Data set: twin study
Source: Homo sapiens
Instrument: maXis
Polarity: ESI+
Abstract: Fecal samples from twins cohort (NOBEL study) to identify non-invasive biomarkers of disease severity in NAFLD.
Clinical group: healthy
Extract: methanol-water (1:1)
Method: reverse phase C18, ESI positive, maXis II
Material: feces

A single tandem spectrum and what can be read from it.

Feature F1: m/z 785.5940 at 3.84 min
93.0664 6
107.0928 6
121.1007 9 C9H13+
133.1007 12 C10H13+
135.1167 12 C10H15+
149.0958 9 C10H13O+
161.1348 14
173.1337 7
175.1492 7
187.1466 7 C14H19+
215.1758 7
229.1625 6
243.2089 6 C18H27+
247.1700 10 C16H23O2+
261.1795 7
295.2010 6
325.2524 28 C23H33O+
326.2641 14
335.2366 7 C24H31O+
353.2486 13
357.2784 100 C24H37O2+
358.2889 23
371.2587 33 C24H35O3+
372.2567 9
375.2889 24 C24H39O3+
389.2668 27 C24H37O4+
390.2667 11
391.2817 6 C24H39O4+
Composition C48H81O8+; not identified further.
Candidates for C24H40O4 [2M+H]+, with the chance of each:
9% COC(=O)CC(C)C1CCC2C3C(O)CC4CC(O)CCC4(C)C3CCC12C
8% COC(=O)CCCC1CCC2C3CCC4CC(O)CCC4(C)C3CC(O)C12C
83% something else
